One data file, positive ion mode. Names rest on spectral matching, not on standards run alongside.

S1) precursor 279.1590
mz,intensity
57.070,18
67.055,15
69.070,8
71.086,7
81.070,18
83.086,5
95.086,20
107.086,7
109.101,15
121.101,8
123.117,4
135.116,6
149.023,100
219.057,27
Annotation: [M+H]+ of C16H22O4. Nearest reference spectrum Dibutyl phthalate, CCCCOC(=O)c1ccccc1C(=O)OCCCC; the fit is partial, so an isomer is as likely. Retention 49 s.
Assigned peaks: 67.055 = C5H7+; 69.070 = C5H9+; 81.070 = C6H9+; 95.086 = C7H11+; 109.101 = C8H13+; 149.023 = C8H5O3+

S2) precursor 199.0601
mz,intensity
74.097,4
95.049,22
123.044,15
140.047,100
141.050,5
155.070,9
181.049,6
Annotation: Syringic acid, C9H10O5, [M+H]+, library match (level 2). SMILES c1c(C(=O)O)cc(OC)c(O)c1OC A positional isomer or stereoisomer could give the same spectrum. Retention 71 s.
Assigned peaks: 95.049 = C6H7O+; 123.044 = C7H7O2+ (loss of C2H4O3); 140.047 = C7H8O3+•; 155.070 = C8H11O3+ (loss of CO2); 181.049 = C9H9O4+ (loss of H2O)

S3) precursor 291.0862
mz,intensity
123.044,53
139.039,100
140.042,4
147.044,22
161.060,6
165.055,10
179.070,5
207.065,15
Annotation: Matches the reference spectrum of epicatechin. Formula C15H14O6, ion [M+H]+, structure Oc1cc(O)c2c(c1)OC(c1ccc(O)c(O)c1)C(O)C2. Could also be 3`,4,4`,5,7-Pentahydroxyflavan (Oc1cc(O)c2c(c1)OC(c1ccc(O)c(O)c1)CC2O). Retention 78 s.
Assigned peaks: 123.044 = C7H7O2+; 139.039 = C7H7O3+; 147.044 = C9H7O2+; 161.060 = C10H9O2+; 165.055 = C9H9O3+; 179.070 = C10H11O3+; 207.065 = C11H11O4+ (loss of C4H4O2)

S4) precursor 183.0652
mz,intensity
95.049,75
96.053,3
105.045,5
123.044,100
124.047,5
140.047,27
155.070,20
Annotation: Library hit: Syringaldehyde; C9H10O4; [M+H]+; COc1cc(C=O)cc(OC)c1O. Retention 118 s.
Assigned peaks: 95.049 = C6H7O+ (loss of C3H4O3); 123.044 = C7H7O2+ (loss of C2H4O2); 140.047 = C7H8O3+•; 155.070 = C8H11O3+ (loss of CO)

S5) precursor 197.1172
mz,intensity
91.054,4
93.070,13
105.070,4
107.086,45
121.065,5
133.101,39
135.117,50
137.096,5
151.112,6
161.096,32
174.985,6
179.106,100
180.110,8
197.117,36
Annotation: Putatively Loliolide (C11H16O3, [M+H]+): CC1(C)CC(O)CC2(C)OC(=O)C=C12. Retention 124 s.
Assigned peaks: 91.054 = C7H7+; 93.070 = C7H9+; 105.070 = C8H9+ (loss of C3H8O3); 107.086 = C8H11+ (loss of C3H6O3); 121.065 = C8H9O+ (loss of C3H8O2); 137.096 = C9H13O+ (loss of C2H4O2); 151.112 = C10H15O+ (loss of CH2O2); 161.096 = C11H13O+ (loss of 2 H2O); 179.106 = C11H15O2+ (loss of H2O); 197.117 = C11H17O3+ (precursor)

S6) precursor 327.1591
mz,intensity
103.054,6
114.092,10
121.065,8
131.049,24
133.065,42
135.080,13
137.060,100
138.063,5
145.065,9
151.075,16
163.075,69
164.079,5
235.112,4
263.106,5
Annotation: [M+H-2H2O]+ of Secoisolariciresinol (C20H26O6); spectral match. COc1cc(CC(CO)C(CO)Cc2ccc(O)c(OC)c2)ccc1O. Retention 139 s.
Assigned peaks: 103.054 = C8H7+; 121.065 = C8H9O+; 131.049 = C9H7O+; 133.065 = C9H9O+; 135.080 = C9H11O+; 137.060 = C8H9O2+ (*Cc1ccc(O)c(OC)c1); 145.065 = C10H9O+; 151.075 = C9H11O2+; 163.075 = C10H11O2+; 235.112 = C17H15O+ (loss of C3H8O3); 263.106 = C18H15O2+ (loss of C2H8O2)

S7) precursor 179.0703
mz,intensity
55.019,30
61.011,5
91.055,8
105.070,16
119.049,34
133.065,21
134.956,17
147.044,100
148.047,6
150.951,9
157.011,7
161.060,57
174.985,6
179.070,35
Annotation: Neutral formula C10H10O3 ([M+H]+); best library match Coniferyl aldehyde, SMILES COc1cc(C=CC=O)ccc1O. Regioisomers cannot be ruled out by MS2. Retention 140 s.
Assigned peaks: 55.019 = C3H3O+; 91.055 = C7H7+ benzyl/tropylium; 105.070 = C8H9+ (loss of C2H2O3); 119.049 = C8H7O+ (loss of C2H4O2); 133.065 = C9H9O+ (loss of CH2O2); 147.044 = C9H7O2+ coumaroyl acylium; 161.060 = C10H9O2+ (loss of H2O); 179.070 = C10H11O3+ (precursor)

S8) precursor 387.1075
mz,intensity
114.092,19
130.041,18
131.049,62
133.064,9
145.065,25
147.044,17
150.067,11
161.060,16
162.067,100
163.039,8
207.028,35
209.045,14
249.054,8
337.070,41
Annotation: C20H18O8, seen as [M+H]+. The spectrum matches Cleomiscosin A, COc1cc(C2Oc3c(OC)cc4ccc(=O)oc4c3OC2CO)ccc1O (MSI level 2). Regioisomers cannot be ruled out by MS2. Retention 177 s.
Assigned peaks: 130.041 = C9H6O+•; 131.049 = C9H7O+; 133.064 = C9H9O+; 145.065 = C10H9O+; 147.044 = C9H7O2+; 150.067 = C9H10O2+•; 161.060 = C10H9O2+; 162.067 = C10H10O2+•; 163.039 = C9H7O3+; 207.028 = C10H7O5+; 209.045 = C10H9O5+; 249.054 = C16H9O3+; 337.070 = C19H13O6+ (loss of CH6O2)

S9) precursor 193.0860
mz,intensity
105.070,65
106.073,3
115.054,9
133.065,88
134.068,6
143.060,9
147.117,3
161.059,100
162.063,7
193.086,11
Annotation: C11H14O4, seen as [M+H-H2O]+. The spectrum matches Sinapyl alcohol, c1(OC)cc(C=CCO)cc(OC)c1O (MSI level 2). No standard was run, so an isomer is possible. Retention 190 s.
Assigned peaks: 105.070 = C8H9+ (loss of C3H4O3); 115.054 = C9H7+ (loss of C2H6O3); 133.065 = C9H9O+ (loss of C2H4O2); 161.059 = C10H9O2+ (loss of CH4O); 193.086 = C11H13O3+ (precursor)

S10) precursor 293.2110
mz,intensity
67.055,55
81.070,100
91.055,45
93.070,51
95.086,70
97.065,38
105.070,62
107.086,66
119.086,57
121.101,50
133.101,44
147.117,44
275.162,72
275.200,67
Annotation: [M+H-H2O]+ of FA 18:3;O2, C18H30O4; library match, given at the level the spectrum supports. Only the carbons, unsaturation and extra oxygens of the chain are known. Retention 201 s.
Assigned peaks: 67.055 = C5H7+; 81.070 = C6H9+; 91.055 = C7H7+; 93.070 = C7H9+; 95.086 = C7H11+; 97.065 = C6H9O+; 105.070 = C8H9+; 107.086 = C8H11+; 119.086 = C9H11+

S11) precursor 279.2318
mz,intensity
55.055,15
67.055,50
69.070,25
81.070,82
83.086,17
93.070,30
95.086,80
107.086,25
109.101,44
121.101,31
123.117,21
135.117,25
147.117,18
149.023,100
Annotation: C18H32O3, seen as [M+H-H2O]+: FA 18:2;O. The places of the oxygens and of any double bond are not determined. Retention 208 s.
Assigned peaks: 55.055 = C4H7+; 67.055 = C5H7+; 69.070 = C5H9+; 81.070 = C6H9+; 83.086 = C6H11+; 93.070 = C7H9+; 95.086 = C7H11+; 107.086 = C8H11+; 109.101 = C8H13+

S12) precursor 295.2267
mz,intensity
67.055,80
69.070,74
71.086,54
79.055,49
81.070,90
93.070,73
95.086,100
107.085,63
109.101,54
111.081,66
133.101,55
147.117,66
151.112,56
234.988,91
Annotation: [M+H]+ of FA 18:3;O, C18H30O3; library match, given at the level the spectrum supports. The places of the oxygens and of any double bond are not determined. Retention 213 s.
Assigned peaks: 67.055 = C5H7+; 69.070 = C5H9+; 71.086 = C5H11+; 79.055 = C6H7+; 81.070 = C6H9+; 93.070 = C7H9+; 95.086 = C7H11+; 107.085 = C8H11+; 109.101 = C8H13+; 151.112 = C10H15O+

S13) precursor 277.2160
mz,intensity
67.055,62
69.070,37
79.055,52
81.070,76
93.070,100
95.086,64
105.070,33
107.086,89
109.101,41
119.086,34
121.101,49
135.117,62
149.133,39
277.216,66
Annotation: C18H28O2, seen as [M+H]+: FA 18:4. Double-bond position and branching are not determined. Retention 214 s.
Assigned peaks: 67.055 = C5H7+; 69.070 = C5H9+; 79.055 = C6H7+; 81.070 = C6H9+; 93.070 = C7H9+; 95.086 = C7H11+; 105.070 = C8H9+; 107.086 = C8H11+; 109.101 = C8H13+; 119.086 = C9H11+; 149.133 = C11H17+; 277.216 = C18H29O2+ (precursor)

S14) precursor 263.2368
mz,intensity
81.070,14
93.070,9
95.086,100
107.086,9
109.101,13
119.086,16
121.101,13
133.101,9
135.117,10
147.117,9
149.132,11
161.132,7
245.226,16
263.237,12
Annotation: Level 2: 2,4,6-Tri-tert-butylphenol | C18H30O | [M+H]+ | CC(C)(C)c1cc(C(C)(C)C)c(O)c(C(C)(C)C)c1 Regioisomers cannot be ruled out by MS2. Retention 230 s.
Assigned peaks: 81.070 = C6H9+; 93.070 = C7H9+; 95.086 = C7H11+; 107.086 = C8H11+; 109.101 = C8H13+; 119.086 = C9H11+; 149.132 = C11H17+; 161.132 = C12H17+; 245.226 = C18H29+ (loss of H2O); 263.237 = C18H31O+ (precursor)

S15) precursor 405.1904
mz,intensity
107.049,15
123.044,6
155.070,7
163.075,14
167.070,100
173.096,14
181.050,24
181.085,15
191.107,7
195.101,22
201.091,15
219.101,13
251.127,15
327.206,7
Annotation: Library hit: Fragransin B2; C22H28O7; [M+H]+; COc1cc(C2OC(c3cc(OC)c(O)c(OC)c3)C(C)C2C)cc(OC)c1O. Retention 241 s.
Assigned peaks: 107.049 = C7H7O+; 123.044 = C7H7O2+; 155.070 = C8H11O3+ (*c1cc(OC)c(O)c(OC)c1); 163.075 = C10H11O2+; 167.070 = C9H11O3+; 173.096 = C12H13O+; 181.050 = C9H9O4+; 181.085 = C10H13O3+; 191.107 = C12H15O2+; 195.101 = C11H15O3+; 201.091 = C13H13O2+; 219.101 = C13H15O3+; 251.127 = C14H19O4+ (*C1OC(c2cc(OC)c(O)c(OC)c2)C(C)C1C)

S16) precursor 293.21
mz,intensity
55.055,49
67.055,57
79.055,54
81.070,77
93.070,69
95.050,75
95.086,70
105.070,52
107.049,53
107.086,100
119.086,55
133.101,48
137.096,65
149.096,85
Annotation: C18H30O4, seen as [M+H-H2O]+: FA 18:3;O2. Retention 264 s.
Assigned peaks: 55.055 = C4H7+; 67.055 = C5H7+; 79.055 = C6H7+; 81.070 = C6H9+; 93.070 = C7H9+; 95.050 = C6H7O+; 95.086 = C7H11+; 105.070 = C8H9+; 107.049 = C7H7O+; 107.086 = C8H11+; 119.086 = C9H11+; 137.096 = C9H13O+; 149.096 = C10H13O+

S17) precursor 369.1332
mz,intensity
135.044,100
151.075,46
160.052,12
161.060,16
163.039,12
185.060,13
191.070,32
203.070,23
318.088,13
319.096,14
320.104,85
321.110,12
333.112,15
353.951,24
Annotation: [M+H]+ of C21H20O6. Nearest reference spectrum Kaerophyllin, COc1ccc(C=C2C(=O)OCC2Cc2ccc3c(c2)OCO3)cc1OC; the fit is partial, so an isomer is as likely. Retention 268 s.
Assigned peaks: 135.044 = C8H7O2+; 151.075 = C9H11O2+; 160.052 = C10H8O2+•; 161.060 = C10H9O2+; 163.039 = C9H7O3+; 185.060 = C12H9O2+; 191.070 = C11H11O3+; 203.070 = C12H11O3+; 319.096 = C20H15O4+ (loss of CH6O2); 320.104 = C20H16O4+•; 333.112 = C21H17O4+ (loss of 2 H2O)

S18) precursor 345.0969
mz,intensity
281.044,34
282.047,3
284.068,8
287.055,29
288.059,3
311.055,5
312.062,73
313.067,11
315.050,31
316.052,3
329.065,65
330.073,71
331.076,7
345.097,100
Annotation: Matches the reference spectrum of santin. Formula C18H16O7, ion [M+H]+, structure COc1ccc(-c2oc3cc(O)c(OC)c(O)c3c(=O)c2OC)cc1. Stereochemistry is not determined. Retention 272 s.
Assigned peaks: 281.044 = C16H9O5+ (loss of C2H8O2); 284.068 = C16H12O5+•; 287.055 = C15H11O6+ (loss of C3H6O); 311.055 = C17H11O6+ (loss of CH6O); 312.062 = C17H12O6+•; 315.050 = C16H11O7+ (loss of C2H6); 329.065 = C17H13O7+ (loss of CH4); 330.073 = C17H14O7+•; 345.097 = C18H17O7+ (precursor)

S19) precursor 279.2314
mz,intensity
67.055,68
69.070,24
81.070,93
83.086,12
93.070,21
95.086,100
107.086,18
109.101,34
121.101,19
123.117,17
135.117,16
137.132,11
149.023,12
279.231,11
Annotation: C18H32O3, seen as [M+H-H2O]+: FA 18:2;O. Only the carbons, unsaturation and extra oxygens of the chain are known. Retention 297 s.
Assigned peaks: 67.055 = C5H7+; 69.070 = C5H9+; 81.070 = C6H9+; 83.086 = C6H11+; 93.070 = C7H9+; 95.086 = C7H11+; 107.086 = C8H11+; 109.101 = C8H13+; 137.132 = C10H17+; 279.231 = C18H31O2+ (precursor)

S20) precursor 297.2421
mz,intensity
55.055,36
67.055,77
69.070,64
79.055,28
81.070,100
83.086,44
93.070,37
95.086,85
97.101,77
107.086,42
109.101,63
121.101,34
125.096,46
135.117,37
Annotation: FA 18:2;O, C18H32O3, [M+H]+ (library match). The places of the oxygens and of any double bond are not determined. Retention 297 s.
Assigned peaks: 55.055 = C4H7+; 67.055 = C5H7+; 69.070 = C5H9+; 79.055 = C6H7+; 81.070 = C6H9+; 83.086 = C6H11+; 93.070 = C7H9+; 95.086 = C7H11+; 97.101 = C7H13+; 107.086 = C8H11+; 109.101 = C8H13+; 125.096 = C8H13O+

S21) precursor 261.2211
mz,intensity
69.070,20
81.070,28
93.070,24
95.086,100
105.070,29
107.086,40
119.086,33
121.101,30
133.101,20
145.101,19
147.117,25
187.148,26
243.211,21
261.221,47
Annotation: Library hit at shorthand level: FA 18:3 | C18H30O2 | [M+H-H2O]+. Retention 298 s.
Assigned peaks: 69.070 = C5H9+; 81.070 = C6H9+; 93.070 = C7H9+; 95.086 = C7H11+; 105.070 = C8H9+; 107.086 = C8H11+; 119.086 = C9H11+; 145.101 = C11H13+; 187.148 = C14H19+ (loss of C4H10O); 243.211 = C18H27+ (loss of H2O); 261.221 = C18H29O+ (precursor)

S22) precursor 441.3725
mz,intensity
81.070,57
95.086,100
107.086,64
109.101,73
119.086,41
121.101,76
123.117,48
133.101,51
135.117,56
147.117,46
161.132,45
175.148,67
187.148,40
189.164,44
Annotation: [M+H]+, C30H48O2, C12(C)CCC3C(C(C)(C)O)CCC3(C)C1CCC1C3(C)C(=O)C=CC(C)(C)C3CCC12C, 22-Hydoxy-2-hopen-1-one [level 2] The isomer Soyaspongenol C (CC1(C)C=CC2(C)CCC3(C)C(=CCC4C5(C)CCC(O)C(C)(CO)C5CCC43C)C2C1) fits about as well. Retention 305 s.
Assigned peaks: 81.070 = C6H9+; 95.086 = C7H11+; 107.086 = C8H11+; 109.101 = C8H13+; 119.086 = C9H11+; 161.132 = C12H17+; 175.148 = C13H19+; 187.148 = C14H19+; 189.164 = C14H21+

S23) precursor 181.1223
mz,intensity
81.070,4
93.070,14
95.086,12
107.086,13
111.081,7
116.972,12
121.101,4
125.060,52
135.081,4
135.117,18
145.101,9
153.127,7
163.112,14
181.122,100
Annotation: Tentative: Dihydroactinidiolide (C11H16O2, [M+H]+), CC1(C)CCCC2(C)OC(=O)C=C12, or a close isomer. Retention 305 s.
Assigned peaks: 81.070 = C6H9+; 93.070 = C7H9+ (loss of C4H8O2); 95.086 = C7H11+ (loss of C4H6O2); 107.086 = C8H11+ (loss of C3H6O2); 125.060 = C7H9O2+ (loss of C4H8); 145.101 = C11H13+ (loss of 2 H2O); 153.127 = C10H17O+ (loss of CO); 163.112 = C11H15O+ (loss of H2O); 181.122 = C11H17O2+ (precursor)

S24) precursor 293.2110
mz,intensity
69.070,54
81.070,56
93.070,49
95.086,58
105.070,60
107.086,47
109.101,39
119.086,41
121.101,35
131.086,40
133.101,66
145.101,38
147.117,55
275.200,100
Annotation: [M+H-2H2O]+ of FA 18:2;O3, C18H32O5; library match, given at the level the spectrum supports. Only the carbons, unsaturation and extra oxygens of the chain are known. Retention 306 s.
Assigned peaks: 69.070 = C5H9+; 81.070 = C6H9+; 93.070 = C7H9+; 95.086 = C7H11+; 105.070 = C8H9+; 107.086 = C8H11+; 109.101 = C8H13+; 119.086 = C9H11+; 131.086 = C10H11+; 145.101 = C11H13+; 275.200 = C18H27O2+ (loss of H2O)

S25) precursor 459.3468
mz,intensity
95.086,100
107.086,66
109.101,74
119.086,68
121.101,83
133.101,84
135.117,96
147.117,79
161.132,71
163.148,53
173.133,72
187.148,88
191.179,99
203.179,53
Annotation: Platanic acid, C29H46O4, [M+H]+, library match (level 2). SMILES CC(=O)C1CCC2(C(=O)O)CCC3(C)C(CCC4C5(C)CCC(O)C(C)(C)C5CCC43C)C12. Retention 310 s.
Assigned peaks: 95.086 = C7H11+; 107.086 = C8H11+; 109.101 = C8H13+; 119.086 = C9H11+; 161.132 = C12H17+; 163.148 = C12H19+; 173.133 = C13H17+; 187.148 = C14H19+; 191.179 = C14H23+; 203.179 = C15H23+

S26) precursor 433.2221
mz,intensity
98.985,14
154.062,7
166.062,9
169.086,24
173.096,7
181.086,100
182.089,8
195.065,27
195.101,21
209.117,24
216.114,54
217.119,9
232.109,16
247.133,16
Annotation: C24H32O7, seen as [M+H]+. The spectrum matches 3,4-dimethyl-2,5-bis(3,4,5-trimethoxyphenyl)oxolane, c1(OC)c(OC)cc(C2OC(c3cc(OC)c(OC)c(OC)c3)C(C)C2C)cc1OC (MSI level 2). Retention 317 s.
Assigned peaks: 169.086 = C9H13O3+ (*c1cc(OC)c(OC)c(OC)c1); 173.096 = C12H13O+; 181.086 = C10H13O3+; 195.065 = C10H11O4+; 195.101 = C11H15O3+; 209.117 = C12H17O3+; 216.114 = C14H16O2+•; 232.109 = C14H16O3+•; 247.133 = C15H19O3+

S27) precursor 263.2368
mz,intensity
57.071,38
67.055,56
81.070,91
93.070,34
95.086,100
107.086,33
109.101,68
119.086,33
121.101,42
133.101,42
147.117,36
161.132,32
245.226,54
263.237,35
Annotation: Neutral formula C18H30O ([M+H]+); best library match 2,4,6-Tri-tert-butylphenol, SMILES CC(C)(C)c1cc(C(C)(C)C)c(O)c(C(C)(C)C)c1. Retention 321 s.
Assigned peaks: 57.071 = C4H9+; 67.055 = C5H7+; 81.070 = C6H9+; 93.070 = C7H9+; 95.086 = C7H11+; 107.086 = C8H11+; 109.101 = C8H13+; 119.086 = C9H11+; 161.132 = C12H17+; 245.226 = C18H29+ (loss of H2O); 263.237 = C18H31O+ (precursor)

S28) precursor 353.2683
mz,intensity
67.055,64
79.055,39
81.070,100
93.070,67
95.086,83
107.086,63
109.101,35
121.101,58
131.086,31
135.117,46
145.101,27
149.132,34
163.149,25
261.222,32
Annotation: Lipid MG 18:3 (C21H36O4, [M+H]+), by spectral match. Double-bond position and branching are not determined. Retention 323 s.
Assigned peaks: 67.055 = C5H7+; 79.055 = C6H7+; 81.070 = C6H9+; 93.070 = C7H9+; 95.086 = C7H11+; 107.086 = C8H11+; 109.101 = C8H13+; 131.086 = C10H11+; 145.101 = C11H13+; 149.132 = C11H17+; 163.149 = C12H19+; 261.222 = C18H29O+ (loss of C3H8O3)

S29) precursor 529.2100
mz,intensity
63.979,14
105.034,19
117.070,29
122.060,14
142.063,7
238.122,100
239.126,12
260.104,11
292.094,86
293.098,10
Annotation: Level 3: C32H30N2O4 | [M+Na]+ | Asperphenamate or isomer | O=C(NC(COC(=O)C(Cc1ccccc1)NC(=O)c1ccccc1)Cc1ccccc1)c1ccccc1. Retention 323 s.
Assigned peaks: 105.034 = C7H5O+; 117.070 = C9H9+; 122.060 = C7H8NO+; 238.122 = C16H16NO+; 260.104 = C16H15NNaO+; 292.094 = C16H15NNaO3+

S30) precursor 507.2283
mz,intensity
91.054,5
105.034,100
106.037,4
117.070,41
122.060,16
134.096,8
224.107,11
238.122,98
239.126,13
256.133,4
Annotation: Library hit: Asperphenamate; C32H30N2O4; [M+H]+; O=C(NC(COC(=O)C(Cc1ccccc1)NC(=O)c1ccccc1)Cc1ccccc1)c1ccccc1. Retention 323 s.
Assigned peaks: 105.034 = C7H5O+ benzoyl; 117.070 = C9H9+; 122.060 = C7H8NO+ (*NC(=O)c1ccccc1); 134.096 = C9H12N+; 224.107 = C15H14NO+ (*C(Cc1ccccc1)NC(=O)c1ccccc1); 238.122 = C16H16NO+ (*CC(Cc1ccccc1)NC(=O)c1ccccc1)

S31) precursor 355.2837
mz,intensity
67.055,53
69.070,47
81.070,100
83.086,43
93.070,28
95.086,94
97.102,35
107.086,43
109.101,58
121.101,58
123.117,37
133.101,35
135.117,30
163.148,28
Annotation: Level 3: C21H38O4 | [M+H]+ | MG 18:2 or isomer. Double-bond position and branching are not determined. Retention 338 s.
Assigned peaks: 81.070 = C6H9+; 83.086 = C6H11+; 93.070 = C7H9+; 95.086 = C7H11+; 97.102 = C7H13+; 107.086 = C8H11+; 109.101 = C8H13+; 163.148 = C12H19+

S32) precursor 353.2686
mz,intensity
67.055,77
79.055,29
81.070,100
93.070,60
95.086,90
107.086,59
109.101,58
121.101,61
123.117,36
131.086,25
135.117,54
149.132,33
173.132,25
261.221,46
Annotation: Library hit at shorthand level: MG 18:3 | C21H36O4 | [M+H]+. Retention 343 s.
Assigned peaks: 67.055 = C5H7+; 79.055 = C6H7+; 81.070 = C6H9+; 93.070 = C7H9+; 95.086 = C7H11+; 107.086 = C8H11+; 109.101 = C8H13+; 131.086 = C10H11+; 149.132 = C11H17+; 173.132 = C13H17+; 261.221 = C18H29O+ (loss of C3H8O3)

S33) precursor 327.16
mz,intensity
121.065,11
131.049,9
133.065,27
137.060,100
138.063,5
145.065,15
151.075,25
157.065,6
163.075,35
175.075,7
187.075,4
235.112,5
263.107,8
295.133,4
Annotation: [M+H-2H2O]+, C20H26O6, COc1cc(CC(CO)C(CO)Cc2ccc(O)c(OC)c2)ccc1O, Secoisolariciresinol [level 2]. Retention 348 s.
Assigned peaks: 121.065 = C8H9O+; 131.049 = C9H7O+; 133.065 = C9H9O+; 137.060 = C8H9O2+ (*Cc1ccc(O)c(OC)c1); 145.065 = C10H9O+; 151.075 = C9H11O2+; 157.065 = C11H9O+; 163.075 = C10H11O2+; 175.075 = C11H11O2+; 187.075 = C12H11O2+; 235.112 = C17H15O+ (loss of C3H8O3); 263.107 = C18H15O2+ (loss of C2H8O2); 295.133 = C19H19O3+ (loss of CH4O)

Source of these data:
Sample origin: Euphorbiaceae
MS platform: Q-Exactive Plus
Preparation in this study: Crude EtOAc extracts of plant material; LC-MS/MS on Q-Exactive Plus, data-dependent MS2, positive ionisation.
Sample: setting: New Caledonia; material: plant crude extract; method: Q-Exactive Plus, ddMS2, positive mode; extract: ethyl acetate
Dataset: New Caledonian Euphorbiaceae part2
Accession: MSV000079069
